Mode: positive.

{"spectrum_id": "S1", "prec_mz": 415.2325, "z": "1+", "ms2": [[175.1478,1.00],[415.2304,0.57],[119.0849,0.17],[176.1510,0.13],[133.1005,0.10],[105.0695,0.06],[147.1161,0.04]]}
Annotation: C21H35O8+; most likely C21H34O8 as [M+H]+. No structure assigned. (p = 0.90). RT 4.3 min.
Chance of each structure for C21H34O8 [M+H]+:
- CC(=O)OC(C)C=CC1=C(C)CC(OC2OC(CO)C(O)C(O)C2O)CC1(C)C (in silico), p=0.11
- not listed, p=0.89
Peak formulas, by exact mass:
- m/z 415.2304 C21H35O8+ precursor
- m/z 175.1478 C13H19+
- m/z 147.1161 C11H15+
- m/z 133.1005 C10H13+
- m/z 119.0849 C9H11+
- m/z 105.0695 C8H9+

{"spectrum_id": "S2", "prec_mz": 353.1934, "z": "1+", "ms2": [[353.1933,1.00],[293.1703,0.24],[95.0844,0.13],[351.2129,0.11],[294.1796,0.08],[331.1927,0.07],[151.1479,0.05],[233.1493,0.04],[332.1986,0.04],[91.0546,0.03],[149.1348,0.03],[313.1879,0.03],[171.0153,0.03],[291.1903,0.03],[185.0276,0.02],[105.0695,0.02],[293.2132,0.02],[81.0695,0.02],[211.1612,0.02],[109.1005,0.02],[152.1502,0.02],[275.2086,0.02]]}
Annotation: C17H30NaO6+; most likely C17H30O6 as [M+Na]+. No structure assigned. (p = 0.92). RT 4.4 min.
Chance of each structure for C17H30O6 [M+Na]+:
- (3,7-diacetyloxy-2,8-dimethylnonan-5-yl) acetate, CC(=O)OC(CC(OC(C)=O)C(C)C)CC(OC(C)=O)C(C)C, p=0.11
- 2,2-bis(acetyloxymethyl)nonyl acetate, CCCCCCCC(COC(C)=O)(COC(C)=O)COC(C)=O, p=0.11
- not listed, p=0.78
Peak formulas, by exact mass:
- m/z 353.1933 C17H30NaO6+ precursor
- m/z 293.1703 C15H26NaO4+ loss of C2H4O2
- m/z 233.1493 C13H22NaO2+
- m/z 151.1479 C11H19+
- m/z 109.1005 C8H13+
- m/z 105.0695 C8H9+
- m/z 95.0844 C7H11+
- m/z 91.0546 C7H7+
- m/z 81.0695 C6H9+

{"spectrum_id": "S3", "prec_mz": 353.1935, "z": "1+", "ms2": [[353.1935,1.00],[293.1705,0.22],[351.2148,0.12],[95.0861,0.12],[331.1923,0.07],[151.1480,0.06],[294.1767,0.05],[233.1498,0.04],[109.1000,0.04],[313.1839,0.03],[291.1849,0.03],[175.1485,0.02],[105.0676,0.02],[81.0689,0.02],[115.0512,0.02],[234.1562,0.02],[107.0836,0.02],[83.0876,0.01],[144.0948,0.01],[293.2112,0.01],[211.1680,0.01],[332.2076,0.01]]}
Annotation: C17H30NaO6+; most likely C17H30O6 as [M+Na]+. No structure assigned. (p = 0.94). RT 4.4 min.
Chance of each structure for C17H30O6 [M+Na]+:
- (3,7-diacetyloxy-2,8-dimethylnonan-5-yl) acetate, CC(=O)OC(CC(OC(C)=O)C(C)C)CC(OC(C)=O)C(C)C, p=0.11
- 2,2-bis(acetyloxymethyl)nonyl acetate, CCCCCCCC(COC(C)=O)(COC(C)=O)COC(C)=O, p=0.11
- not listed, p=0.78
Peak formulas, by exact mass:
- m/z 353.1935 C17H30NaO6+ precursor
- m/z 293.1705 C15H26NaO4+ loss of C2H4O2
- m/z 233.1498 C13H22NaO2+
- m/z 175.1485 C13H19+
- m/z 151.1480 C11H19+
- m/z 109.1000 C8H13+
- m/z 95.0861 C7H11+
- m/z 81.0689 C6H9+

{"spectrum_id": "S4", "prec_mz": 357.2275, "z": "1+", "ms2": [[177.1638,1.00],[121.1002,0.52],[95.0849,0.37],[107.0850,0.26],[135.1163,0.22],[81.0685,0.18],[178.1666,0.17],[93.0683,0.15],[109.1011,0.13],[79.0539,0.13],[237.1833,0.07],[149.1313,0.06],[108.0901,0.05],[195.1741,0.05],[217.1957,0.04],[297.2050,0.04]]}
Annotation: C19H33O6+; most likely C19H32O6 as [M+H]+. No structure assigned. (p = 0.97). RT 4.6 min.
Peak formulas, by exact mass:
- m/z 297.2050 C17H29O4+ loss of C2H4O2
- m/z 237.1833 C15H25O2+
- m/z 217.1957 C16H25+
- m/z 195.1741 C13H23O+
- m/z 177.1638 C13H21+
- m/z 149.1313 C11H17+
- m/z 135.1163 C10H15+
- m/z 121.1002 C9H13+
- m/z 109.1011 C8H13+
- m/z 107.0850 C8H11+
- m/z 95.0849 C7H11+
- m/z 79.0539 C6H7+

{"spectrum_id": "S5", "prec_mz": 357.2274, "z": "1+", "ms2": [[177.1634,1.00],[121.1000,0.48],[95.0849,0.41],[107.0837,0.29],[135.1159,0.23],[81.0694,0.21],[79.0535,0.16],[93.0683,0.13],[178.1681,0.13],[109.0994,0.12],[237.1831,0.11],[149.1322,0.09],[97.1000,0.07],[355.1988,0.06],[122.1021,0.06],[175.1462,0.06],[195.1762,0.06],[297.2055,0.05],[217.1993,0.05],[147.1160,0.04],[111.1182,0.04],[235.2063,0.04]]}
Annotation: C19H33O6+; most likely C19H32O6 as [M+H]+. No structure assigned. (p = 0.96). RT 4.6 min.
Peak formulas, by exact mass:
- m/z 297.2055 C17H29O4+ loss of C2H4O2
- m/z 237.1831 C15H25O2+
- m/z 235.2063 C16H27O+
- m/z 177.1634 C13H21+
- m/z 149.1322 C11H17+
- m/z 147.1160 C11H15+
- m/z 135.1159 C10H15+
- m/z 121.1000 C9H13+
- m/z 97.1000 C7H13+
- m/z 95.0849 C7H11+
- m/z 81.0694 C6H9+
- m/z 79.0535 C6H7+

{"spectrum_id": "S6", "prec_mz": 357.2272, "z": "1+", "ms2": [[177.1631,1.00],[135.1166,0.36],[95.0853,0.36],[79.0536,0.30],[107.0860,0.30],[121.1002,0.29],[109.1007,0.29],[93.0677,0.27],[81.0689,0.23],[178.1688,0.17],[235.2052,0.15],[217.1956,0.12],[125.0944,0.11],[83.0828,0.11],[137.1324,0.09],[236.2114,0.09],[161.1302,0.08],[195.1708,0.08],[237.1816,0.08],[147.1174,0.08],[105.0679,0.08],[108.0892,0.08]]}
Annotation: C19H33O6+; most likely C19H32O6 as [M+H]+. No structure assigned. (p = 0.94). RT 4.6 min.
Peak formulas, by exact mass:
- m/z 235.2052 C16H27O+
- m/z 217.1956 C16H25+
- m/z 177.1631 C13H21+
- m/z 147.1174 C11H15+
- m/z 137.1324 C10H17+
- m/z 135.1166 C10H15+
- m/z 121.1002 C9H13+
- m/z 109.1007 C8H13+
- m/z 107.0860 C8H11+
- m/z 95.0853 C7H11+
- m/z 81.0689 C6H9+
- m/z 79.0536 C6H7+

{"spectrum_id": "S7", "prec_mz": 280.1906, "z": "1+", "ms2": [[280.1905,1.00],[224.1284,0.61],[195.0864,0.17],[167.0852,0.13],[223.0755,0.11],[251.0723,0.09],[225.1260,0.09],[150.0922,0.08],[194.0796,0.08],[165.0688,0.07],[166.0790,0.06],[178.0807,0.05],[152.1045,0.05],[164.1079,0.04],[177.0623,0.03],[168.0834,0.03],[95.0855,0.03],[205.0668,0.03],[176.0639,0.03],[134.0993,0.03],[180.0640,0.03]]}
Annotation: C16H26NO3+; most likely C16H25NO3 as [M+H]+. No structure assigned. (p = 0.90). RT 4.7 min.
Peak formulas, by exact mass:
- m/z 280.1905 C16H26NO3+ precursor
- m/z 224.1284 C12H18NO3+ loss of C4H8
- m/z 194.0796 C10H12NO3+ loss of C6H14
- m/z 167.0852 C13H11+
- m/z 95.0855 C7H11+

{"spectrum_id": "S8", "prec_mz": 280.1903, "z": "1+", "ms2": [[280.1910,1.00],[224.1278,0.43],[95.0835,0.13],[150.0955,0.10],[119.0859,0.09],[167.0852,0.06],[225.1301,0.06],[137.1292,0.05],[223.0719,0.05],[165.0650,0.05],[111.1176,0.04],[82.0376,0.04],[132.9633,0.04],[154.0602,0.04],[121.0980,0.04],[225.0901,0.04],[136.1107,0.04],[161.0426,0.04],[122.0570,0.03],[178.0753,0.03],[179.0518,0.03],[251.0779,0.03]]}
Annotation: C16H26NO3+; most likely C16H25NO3 as [M+H]+. No structure assigned. (p = 0.97). RT 4.7 min.
Chance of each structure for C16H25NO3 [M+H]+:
- Axomadol, COc1cccc(C2(O)CC(O)CCC2CN(C)C)c1, p=0.31
- not listed, p=0.69
Peak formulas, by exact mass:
- m/z 280.1910 C16H26NO3+ precursor
- m/z 224.1278 C12H18NO3+ loss of C4H8
- m/z 167.0852 C13H11+
- m/z 119.0859 C9H11+
- m/z 111.1176 C8H15+

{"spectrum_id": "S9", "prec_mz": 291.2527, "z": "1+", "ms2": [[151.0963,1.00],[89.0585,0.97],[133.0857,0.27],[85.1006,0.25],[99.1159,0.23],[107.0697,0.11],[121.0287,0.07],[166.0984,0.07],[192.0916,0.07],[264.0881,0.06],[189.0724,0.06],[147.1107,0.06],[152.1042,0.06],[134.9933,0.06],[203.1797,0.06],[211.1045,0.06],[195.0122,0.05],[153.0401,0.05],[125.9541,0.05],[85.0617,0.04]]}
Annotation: C16H35O4+; most likely C16H34O4 as [M+H]+. No structure assigned. Class: Organooxygen compounds. (p = 0.95). RT 4.8 min.
Chance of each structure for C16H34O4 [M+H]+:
- 2-[2-(2-decoxyethoxy)ethoxy]ethanol, CCCCCCCCCCOCCOCCOCCO, p=0.30
- 2-[2-[2-(8-methylnonoxy)ethoxy]ethoxy]ethanol, CC(C)CCCCCCCOCCOCCOCCO, p=0.16
- 2-[2-[2-(7-methylnonoxy)ethoxy]ethoxy]ethanol, CCC(C)CCCCCCOCCOCCOCCO, p=0.06
- 2-[2-[2-(3-methylnonoxy)ethoxy]ethoxy]ethanol, CCCCCCC(C)CCOCCOCCOCCO, p=0.06
- not listed, p=0.42
Peak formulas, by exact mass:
- m/z 203.1797 C15H23+ loss of CH12O4
- m/z 151.0963 C6H15O4+
- m/z 107.0697 C4H11O3+
- m/z 99.1159 C7H15+
- m/z 85.1006 C6H13+

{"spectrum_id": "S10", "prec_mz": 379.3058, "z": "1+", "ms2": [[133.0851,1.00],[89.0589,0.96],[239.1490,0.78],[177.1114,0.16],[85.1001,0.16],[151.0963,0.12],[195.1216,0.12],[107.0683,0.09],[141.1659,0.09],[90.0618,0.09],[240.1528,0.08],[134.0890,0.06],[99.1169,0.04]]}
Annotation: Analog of Laureth-5 (CCCCCCCCCCCCOCCOCCOCCOCCOCCO); mass difference -28.0313, -C2H4. Ion C20H43O6+, neutral C20H42O6. Reads as C2H4 fewer (chain two carbons shorter). The link is tentative. RT 4.8 min.
Peak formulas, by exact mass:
- m/z 239.1490 C10H23O6+
- m/z 195.1216 C8H19O5+
- m/z 177.1114 C8H17O4+
- m/z 151.0963 C6H15O4+
- m/z 133.0851 C6H13O3+
- m/z 99.1169 C7H15+
- m/z 89.0589 C4H9O2+
- m/z 85.1001 C6H13+

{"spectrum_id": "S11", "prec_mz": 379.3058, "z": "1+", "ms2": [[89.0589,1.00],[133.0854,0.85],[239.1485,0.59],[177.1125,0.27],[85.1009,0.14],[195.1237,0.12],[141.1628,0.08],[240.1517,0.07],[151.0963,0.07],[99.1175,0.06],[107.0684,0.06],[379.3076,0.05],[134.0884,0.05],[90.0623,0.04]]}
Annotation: Level 3: related to the [M+H]+ ion of Laureth-5, CCCCCCCCCCCCOCCOCCOCCOCCOCCO, with -C2H4 (-28.0313 Da). That gives C20H42O6 ([M+H]+). Suggests C2H4 fewer (chain two carbons shorter). The formula is firmer than the structure. RT 4.8 min.
Peak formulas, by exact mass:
- m/z 379.3076 C20H43O6+ precursor
- m/z 239.1485 C10H23O6+
- m/z 195.1237 C8H19O5+
- m/z 177.1125 C8H17O4+
- m/z 151.0963 C6H15O4+
- m/z 141.1628 C10H21+
- m/z 133.0854 C6H13O3+
- m/z 99.1175 C7H15+
- m/z 89.0589 C4H9O2+
- m/z 85.1009 C6H13+

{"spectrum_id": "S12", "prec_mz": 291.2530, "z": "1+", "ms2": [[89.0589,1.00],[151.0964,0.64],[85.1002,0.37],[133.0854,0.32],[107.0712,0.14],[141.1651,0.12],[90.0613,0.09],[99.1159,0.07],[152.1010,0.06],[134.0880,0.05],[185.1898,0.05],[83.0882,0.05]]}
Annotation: C16H35O4+; most likely C16H34O4 as [M+H]+. No structure assigned. Class: Organooxygen compounds. (p = 0.97). RT 4.8 min.
Chance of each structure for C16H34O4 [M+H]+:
- 2-[2-(2-decoxyethoxy)ethoxy]ethanol, CCCCCCCCCCOCCOCCOCCO, p=0.30
- 2-[2-[2-(8-methylnonoxy)ethoxy]ethoxy]ethanol, CC(C)CCCCCCCOCCOCCOCCO, p=0.16
- 2-[2-[2-(7-methylnonoxy)ethoxy]ethoxy]ethanol, CCC(C)CCCCCCOCCOCCOCCO, p=0.06
- 2-[2-[2-(3-methylnonoxy)ethoxy]ethoxy]ethanol, CCCCCCC(C)CCOCCOCCOCCO, p=0.06
- not listed, p=0.42
Peak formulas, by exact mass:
- m/z 185.1898 C12H25O+
- m/z 151.0964 C6H15O4+
- m/z 107.0712 C4H11O3+
- m/z 99.1159 C7H15+
- m/z 85.1002 C6H13+

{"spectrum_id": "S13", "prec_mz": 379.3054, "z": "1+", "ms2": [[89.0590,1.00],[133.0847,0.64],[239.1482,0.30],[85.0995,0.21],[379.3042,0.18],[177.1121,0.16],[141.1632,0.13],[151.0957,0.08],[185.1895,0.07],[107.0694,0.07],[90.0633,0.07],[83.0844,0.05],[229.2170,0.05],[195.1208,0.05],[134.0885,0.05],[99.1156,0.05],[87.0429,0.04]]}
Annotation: Level 3: related to the [M+H]+ ion of Laureth-5, CCCCCCCCCCCCOCCOCCOCCOCCOCCO, with -C2H4 (-28.0313 Da). So [M+H]+ of C20H42O6. Probably C2H4 fewer (chain two carbons shorter); the site is not known. The scaffold is a hypothesis. RT 4.8 min.
Peak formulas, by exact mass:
- m/z 379.3042 C20H43O6+ precursor
- m/z 239.1482 C10H23O6+
- m/z 177.1121 C8H17O4+
- m/z 151.0957 C6H15O4+
- m/z 141.1632 C10H21+
- m/z 133.0847 C6H13O3+
- m/z 99.1156 C7H15+
- m/z 89.0590 C4H9O2+
- m/z 83.0844 C6H11+

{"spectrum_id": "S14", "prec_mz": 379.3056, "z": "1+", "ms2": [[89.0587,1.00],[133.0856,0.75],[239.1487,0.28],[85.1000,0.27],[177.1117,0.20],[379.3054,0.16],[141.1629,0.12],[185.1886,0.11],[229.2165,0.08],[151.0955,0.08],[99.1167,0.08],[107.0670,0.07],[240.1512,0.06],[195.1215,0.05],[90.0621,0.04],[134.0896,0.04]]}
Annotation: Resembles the [M+H]+ spectrum of Laureth-5 (CCCCCCCCCCCCOCCOCCOCCOCCOCCO, m/z 407.3367); the precursor differs by -C2H4. So [M+H]+ of C20H42O6. Probably C2H4 fewer (chain two carbons shorter); the site is not known. The link is tentative. RT 4.8 min.
Peak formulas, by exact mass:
- m/z 379.3054 C20H43O6+ precursor
- m/z 239.1487 C10H23O6+
- m/z 195.1215 C8H19O5+
- m/z 177.1117 C8H17O4+
- m/z 151.0955 C6H15O4+
- m/z 141.1629 C10H21+
- m/z 133.0856 C6H13O3+
- m/z 99.1167 C7H15+
- m/z 89.0587 C4H9O2+
- m/z 85.1000 C6H13+

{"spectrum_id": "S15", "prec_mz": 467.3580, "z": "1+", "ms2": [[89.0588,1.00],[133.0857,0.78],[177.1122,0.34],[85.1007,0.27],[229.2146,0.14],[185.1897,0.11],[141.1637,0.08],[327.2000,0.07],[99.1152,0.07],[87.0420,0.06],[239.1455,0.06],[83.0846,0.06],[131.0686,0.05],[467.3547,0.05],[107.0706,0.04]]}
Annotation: C24H51O8+; most likely C24H50O8 as [M+H]+. No structure assigned. (p = 0.98). RT 4.8 min.
Chance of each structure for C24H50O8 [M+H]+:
- CCCCCCCCCCOCCOCCOCCOCCOCCOCCOCCO, p=0.47
- not listed, p=0.53
Peak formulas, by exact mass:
- m/z 467.3547 C24H51O8+ precursor
- m/z 327.2000 C14H31O8+
- m/z 229.2146 C14H29O2+
- m/z 185.1897 C12H25O+
- m/z 177.1122 C8H17O4+
- m/z 141.1637 C10H21+
- m/z 133.0857 C6H13O3+
- m/z 107.0706 C4H11O3+
- m/z 89.0588 C4H9O2+
- m/z 85.1007 C6H13+
- m/z 83.0846 C6H11+

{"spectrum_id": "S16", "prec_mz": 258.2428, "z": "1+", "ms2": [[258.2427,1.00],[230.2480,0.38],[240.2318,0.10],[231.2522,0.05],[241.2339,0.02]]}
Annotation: C15H32NO2+; most likely C15H31NO2 as [M+H]+. No structure assigned. (p = 0.95). RT 4.9 min.
Peak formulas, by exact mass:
- m/z 258.2427 C15H32NO2+ precursor
- m/z 240.2318 C15H30NO+ loss of H2O
- m/z 230.2480 C14H32NO+ loss of CO

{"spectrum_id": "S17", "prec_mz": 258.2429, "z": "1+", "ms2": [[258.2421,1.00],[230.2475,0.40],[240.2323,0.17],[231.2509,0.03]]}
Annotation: C15H32NO2+; most likely C15H31NO2 as [M+H]+. No structure assigned. (p = 0.95). RT 4.9 min.
Peak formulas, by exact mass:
- m/z 258.2421 C15H32NO2+ precursor
- m/z 240.2323 C15H30NO+ loss of H2O
- m/z 230.2475 C14H32NO+ loss of CO

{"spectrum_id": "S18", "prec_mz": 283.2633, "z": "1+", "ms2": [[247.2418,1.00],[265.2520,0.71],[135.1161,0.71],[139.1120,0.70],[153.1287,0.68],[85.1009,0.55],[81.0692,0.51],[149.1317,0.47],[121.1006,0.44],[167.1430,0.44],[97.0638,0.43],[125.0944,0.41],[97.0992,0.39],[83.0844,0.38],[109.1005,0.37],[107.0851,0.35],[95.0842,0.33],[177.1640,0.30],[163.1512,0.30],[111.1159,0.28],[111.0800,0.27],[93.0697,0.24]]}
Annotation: Composition C18H35O2+; not identified further. (p = 1.00). RT 5.4 min.
Peak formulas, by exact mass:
- m/z 265.2520 C18H33O+ loss of H2O
- m/z 247.2418 C18H31+ loss of 2 H2O
- m/z 167.1430 C11H19O+
- m/z 149.1317 C11H17+
- m/z 139.1120 C9H15O+
- m/z 135.1161 C10H15+
- m/z 121.1006 C9H13+
- m/z 111.1159 C8H15+
- m/z 111.0800 C7H11O+
- m/z 109.1005 C8H13+
- m/z 107.0851 C8H11+
- m/z 97.0638 C6H9O+
- m/z 93.0697 C7H9+
- m/z 85.1009 C6H13+
- m/z 83.0844 C6H11+
- m/z 81.0692 C6H9+

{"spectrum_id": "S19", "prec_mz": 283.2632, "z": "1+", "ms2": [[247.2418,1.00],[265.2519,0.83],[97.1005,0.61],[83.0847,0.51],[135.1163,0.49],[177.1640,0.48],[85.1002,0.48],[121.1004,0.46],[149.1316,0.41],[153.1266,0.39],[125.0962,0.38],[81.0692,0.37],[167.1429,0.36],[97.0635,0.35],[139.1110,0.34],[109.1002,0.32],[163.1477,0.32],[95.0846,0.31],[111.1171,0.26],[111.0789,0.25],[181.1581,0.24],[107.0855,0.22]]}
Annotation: Composition C18H35O2+; not identified further. (p = 1.00). RT 5.4 min.
Peak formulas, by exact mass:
- m/z 265.2519 C18H33O+ loss of H2O
- m/z 247.2418 C18H31+ loss of 2 H2O
- m/z 181.1581 C12H21O+
- m/z 167.1429 C11H19O+
- m/z 153.1266 C10H17O+
- m/z 149.1316 C11H17+
- m/z 139.1110 C9H15O+
- m/z 135.1163 C10H15+
- m/z 125.0962 C8H13O+
- m/z 121.1004 C9H13+
- m/z 111.1171 C8H15+
- m/z 109.1002 C8H13+
- m/z 107.0855 C8H11+
- m/z 97.1005 C7H13+
- m/z 95.0846 C7H11+
- m/z 85.1002 C6H13+
- m/z 83.0847 C6H11+
- m/z 81.0692 C6H9+

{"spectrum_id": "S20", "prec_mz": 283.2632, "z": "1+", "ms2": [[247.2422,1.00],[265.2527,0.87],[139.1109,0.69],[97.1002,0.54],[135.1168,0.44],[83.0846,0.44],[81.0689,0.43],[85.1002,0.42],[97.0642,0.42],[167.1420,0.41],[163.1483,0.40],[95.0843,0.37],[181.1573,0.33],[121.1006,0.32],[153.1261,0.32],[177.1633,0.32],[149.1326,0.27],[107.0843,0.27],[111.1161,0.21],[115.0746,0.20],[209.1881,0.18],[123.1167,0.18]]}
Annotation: Composition C18H35O2+; not identified further. (p = 1.00). RT 5.5 min.
Peak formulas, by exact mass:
- m/z 265.2527 C18H33O+ loss of H2O
- m/z 247.2422 C18H31+ loss of 2 H2O
- m/z 181.1573 C12H21O+
- m/z 167.1420 C11H19O+
- m/z 153.1261 C10H17O+
- m/z 149.1326 C11H17+
- m/z 139.1109 C9H15O+
- m/z 135.1168 C10H15+
- m/z 123.1167 C9H15+
- m/z 121.1006 C9H13+
- m/z 115.0746 C6H11O2+
- m/z 111.1161 C8H15+
- m/z 107.0843 C8H11+
- m/z 97.1002 C7H13+
- m/z 97.0642 C6H9O+
- m/z 85.1002 C6H13+
- m/z 83.0846 C6H11+
- m/z 81.0689 C6H9+

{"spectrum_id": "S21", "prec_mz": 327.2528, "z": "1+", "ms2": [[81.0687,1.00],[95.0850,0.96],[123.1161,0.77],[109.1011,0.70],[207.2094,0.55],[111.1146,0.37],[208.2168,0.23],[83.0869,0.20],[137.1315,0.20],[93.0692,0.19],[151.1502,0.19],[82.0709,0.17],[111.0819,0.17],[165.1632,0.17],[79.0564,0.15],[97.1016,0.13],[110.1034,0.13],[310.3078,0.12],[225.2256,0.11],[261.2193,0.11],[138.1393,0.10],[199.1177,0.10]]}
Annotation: C19H35O4+; most likely C19H34O4 as [M+H]+. No structure assigned. (p = 0.97). RT 5.8 min.
Peak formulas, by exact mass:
- m/z 261.2193 C18H29O+ loss of CH6O3
- m/z 207.2094 C15H27+
- m/z 165.1632 C12H21+
- m/z 137.1315 C10H17+
- m/z 123.1161 C9H15+
- m/z 109.1011 C8H13+
- m/z 97.1016 C7H13+
- m/z 95.0850 C7H11+
- m/z 93.0692 C7H9+
- m/z 81.0687 C6H9+

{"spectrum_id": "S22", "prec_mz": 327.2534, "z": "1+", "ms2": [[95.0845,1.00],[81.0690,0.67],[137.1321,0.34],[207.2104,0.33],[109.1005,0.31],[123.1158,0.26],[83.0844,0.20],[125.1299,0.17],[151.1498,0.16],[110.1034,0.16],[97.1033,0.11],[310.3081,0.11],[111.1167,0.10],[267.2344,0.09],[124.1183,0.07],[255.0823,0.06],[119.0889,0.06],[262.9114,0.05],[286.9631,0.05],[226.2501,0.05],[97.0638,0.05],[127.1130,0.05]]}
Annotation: Composition C19H35O4+; not identified further. (p = 0.96). RT 5.9 min.
Peak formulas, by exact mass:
- m/z 207.2104 C15H27+
- m/z 137.1321 C10H17+
- m/z 123.1158 C9H15+
- m/z 111.1167 C8H15+
- m/z 109.1005 C8H13+
- m/z 97.0638 C6H9O+
- m/z 95.0845 C7H11+
- m/z 83.0844 C6H11+
- m/z 81.0690 C6H9+

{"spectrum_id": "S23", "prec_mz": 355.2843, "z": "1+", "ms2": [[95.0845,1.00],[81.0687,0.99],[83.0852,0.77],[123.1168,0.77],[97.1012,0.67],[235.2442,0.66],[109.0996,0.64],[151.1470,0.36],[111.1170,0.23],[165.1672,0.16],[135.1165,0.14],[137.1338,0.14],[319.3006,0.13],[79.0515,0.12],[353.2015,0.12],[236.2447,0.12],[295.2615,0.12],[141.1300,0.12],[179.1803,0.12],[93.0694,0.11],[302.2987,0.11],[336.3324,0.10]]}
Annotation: C21H39O4+; most likely C21H38O4 as [M+H]+. No structure assigned. (p = 0.92). RT 6.5 min.
Peak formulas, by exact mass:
- m/z 295.2615 C19H35O2+ loss of C2H4O2
- m/z 179.1803 C13H23+
- m/z 151.1470 C11H19+
- m/z 135.1165 C10H15+
- m/z 123.1168 C9H15+
- m/z 111.1170 C8H15+
- m/z 97.1012 C7H13+
- m/z 95.0845 C7H11+
- m/z 93.0694 C7H9+
- m/z 83.0852 C6H11+
- m/z 81.0687 C6H9+

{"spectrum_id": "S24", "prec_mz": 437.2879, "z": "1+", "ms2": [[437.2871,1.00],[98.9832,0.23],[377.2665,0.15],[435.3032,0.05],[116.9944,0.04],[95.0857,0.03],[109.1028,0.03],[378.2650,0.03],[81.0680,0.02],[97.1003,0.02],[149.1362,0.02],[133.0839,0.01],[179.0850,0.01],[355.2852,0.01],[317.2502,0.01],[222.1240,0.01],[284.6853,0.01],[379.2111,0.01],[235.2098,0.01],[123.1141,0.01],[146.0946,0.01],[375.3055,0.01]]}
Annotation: C23H42NaO6+; most likely C23H42O6 as [M+Na]+. No structure assigned. (p = 0.93). RT 6.5 min.
Chance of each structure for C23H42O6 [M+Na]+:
- CCCCCCCCCCCCCCC(OC(C)=O)C(COC(C)=O)OC(C)=O (in silico), p=0.07
- methyl 9,10-diacetyloxyoctadecanoate, CCCCCCCCC(OC(C)=O)C(CCCCCCCC(=O)OC)OC(C)=O, p=0.05
- CCCCCCCCCCCCCC(CC(COC(C)=O)OC(C)=O)OC(C)=O (in silico), p=0.03
- not listed, p=0.85
Peak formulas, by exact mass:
- m/z 437.2871 C23H42NaO6+ precursor
- m/z 379.2111 C19H32NaO6+ loss of C4H10
- m/z 377.2665 C21H38NaO4+ loss of C2H4O2
- m/z 355.2852 C21H39O4+ loss of C2H3NaO2
- m/z 179.0850 C14H11+
- m/z 97.1003 C7H13+
- m/z 95.0857 C7H11+

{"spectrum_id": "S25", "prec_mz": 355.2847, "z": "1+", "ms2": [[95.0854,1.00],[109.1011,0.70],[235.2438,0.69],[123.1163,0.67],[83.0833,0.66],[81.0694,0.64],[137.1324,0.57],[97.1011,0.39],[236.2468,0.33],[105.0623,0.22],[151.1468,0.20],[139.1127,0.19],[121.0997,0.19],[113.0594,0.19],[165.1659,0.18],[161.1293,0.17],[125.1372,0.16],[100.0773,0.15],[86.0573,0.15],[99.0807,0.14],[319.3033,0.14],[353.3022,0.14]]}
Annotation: Composition C21H39O4+; not identified further. (p = 0.99). RT 6.6 min.
Peak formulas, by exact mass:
- m/z 137.1324 C10H17+
- m/z 123.1163 C9H15+
- m/z 113.0594 C6H9O2+
- m/z 109.1011 C8H13+
- m/z 99.0807 C6H11O+
- m/z 97.1011 C7H13+
- m/z 95.0854 C7H11+
- m/z 81.0694 C6H9+

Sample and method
Organism: Homo sapiens
Instrument: maXis
Sample: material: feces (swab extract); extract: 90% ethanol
Dataset: AMG 500 09202016
